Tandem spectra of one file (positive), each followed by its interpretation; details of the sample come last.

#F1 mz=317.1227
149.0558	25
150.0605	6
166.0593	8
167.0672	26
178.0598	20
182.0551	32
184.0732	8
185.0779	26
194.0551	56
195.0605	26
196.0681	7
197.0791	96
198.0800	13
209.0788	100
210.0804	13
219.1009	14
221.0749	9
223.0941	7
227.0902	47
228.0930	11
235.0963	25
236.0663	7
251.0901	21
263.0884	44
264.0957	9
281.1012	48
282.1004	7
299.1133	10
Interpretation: Assigned ions: 281.1012 C14H17O6+, 263.0884 C14H15O5+, 235.0963 C13H15O4+, 227.0902 C11H15O5+, 209.0788 C11H13O4+, 197.0791 C10H13O4+. Ion C14H21O8+, likely [M+H]+ of C14H20O8; structure open. Retention 2.3 min.

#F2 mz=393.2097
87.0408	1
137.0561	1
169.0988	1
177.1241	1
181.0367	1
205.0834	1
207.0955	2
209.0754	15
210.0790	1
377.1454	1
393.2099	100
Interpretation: Composition C16H34NaO9+; not identified further. This ion alone may not settle the call. Retention 2.4 min.

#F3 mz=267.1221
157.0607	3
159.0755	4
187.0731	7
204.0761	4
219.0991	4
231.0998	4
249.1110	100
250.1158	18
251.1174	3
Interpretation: Main product ions: 249.1110 C14H17O4+, 231.0998 C14H15O3+, 187.0731 C12H11O2+. Ion C14H19O5+, likely [M+H]+ of C14H18O5; structure open. Retention 2.5 min.

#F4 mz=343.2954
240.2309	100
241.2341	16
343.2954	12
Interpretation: Composition C19H39N2O3+; not identified further. Likely class: Carboxylic acids and derivatives. Retention 3.7 min.

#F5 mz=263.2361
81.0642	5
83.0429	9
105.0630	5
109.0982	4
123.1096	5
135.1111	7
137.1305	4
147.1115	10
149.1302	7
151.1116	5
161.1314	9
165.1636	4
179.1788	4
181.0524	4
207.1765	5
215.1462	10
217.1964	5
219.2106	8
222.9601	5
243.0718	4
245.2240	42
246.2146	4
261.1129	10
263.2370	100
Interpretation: Peaks explained: 245.2240 C18H29+, 219.2106 C16H27+, 217.1964 C16H25+, 161.1314 C12H17+, 151.1116 C10H15O+, 149.1302 C11H17+. Composition C18H31O+; not identified further. Retention 4.5 min.

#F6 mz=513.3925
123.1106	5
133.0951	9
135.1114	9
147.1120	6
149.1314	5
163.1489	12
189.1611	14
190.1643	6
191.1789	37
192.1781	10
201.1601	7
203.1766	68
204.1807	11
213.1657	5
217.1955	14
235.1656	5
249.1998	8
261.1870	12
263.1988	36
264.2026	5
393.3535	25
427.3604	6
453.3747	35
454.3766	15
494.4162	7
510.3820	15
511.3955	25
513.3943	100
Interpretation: Peaks explained: 203.1766 C15H23+, 191.1789 C14H23+. Composition C33H53O4+; not identified further. Likely class: Prenol lipids. Retention 5.7 min.

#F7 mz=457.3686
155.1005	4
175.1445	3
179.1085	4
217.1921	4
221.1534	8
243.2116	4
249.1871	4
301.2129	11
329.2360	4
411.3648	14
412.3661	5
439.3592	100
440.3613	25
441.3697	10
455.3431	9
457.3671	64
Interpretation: Assigned ions: 439.3592 C30H47O2+, 301.2129 C20H29O2+. Ion C30H49O3+, likely [M+H]+ of C30H48O3; structure open. Retention 5.8 min.
Structure candidates for C30H48O3 [M+H]+, most likely first: Bryonolic acid, CC1(C(=O)O)CCC2(C)CCC3(C)C4=C(CCC3(C)C2C1)C1(C)CCC(O)C(C)(C)C1CC4 (22%); Beta-Peltoboykinolic Acid, CC1(C)CCC2(C)CCC3(C(=O)O)C(=CCC4C5(C)CCC(O)C(C)(C)C5CCC43C)C2C1 (11%); Polpunonic acid, CC1C(=O)CCC2C1(C)CCC1C2(C)CCC2(C)C3CC(C)(C(=O)O)CCC3(C)CCC12C (7%); Katonic acid, CC1(C(=O)O)CCC2(C)CCC3(C)C(=CCC4C5(C)CCC(O)C(C)(C)C5CCC43C)C2C1 (5%); none of these (55%)

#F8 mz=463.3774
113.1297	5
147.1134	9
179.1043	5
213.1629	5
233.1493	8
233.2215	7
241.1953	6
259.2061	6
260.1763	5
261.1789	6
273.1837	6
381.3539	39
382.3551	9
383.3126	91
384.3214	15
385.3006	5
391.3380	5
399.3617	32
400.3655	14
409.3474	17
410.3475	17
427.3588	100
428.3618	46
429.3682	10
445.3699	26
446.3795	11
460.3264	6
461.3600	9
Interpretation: Assigned ions: 445.3699 C29H49O3+, 427.3588 C29H47O2+, 409.3474 C29H45O+, 399.3617 C28H47O+, 383.3126 C23H43O4+, 381.3539 C28H45+. Composition C29H51O4+; not identified further. Likely class: Steroids and steroid derivatives. Retention 5.8 min.

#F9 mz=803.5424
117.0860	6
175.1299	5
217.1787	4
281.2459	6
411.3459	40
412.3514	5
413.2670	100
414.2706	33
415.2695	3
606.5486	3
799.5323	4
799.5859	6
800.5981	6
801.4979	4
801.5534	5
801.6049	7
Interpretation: Composition C48H76NaO8+; not identified further. Likely class: Steroids and steroid derivatives. Retention 5.9 min.

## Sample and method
Sample origin: Homo sapiens
Acquired on: maXis
Run details: clinical group: healthy; material: skin
Project: DrugMetabolism
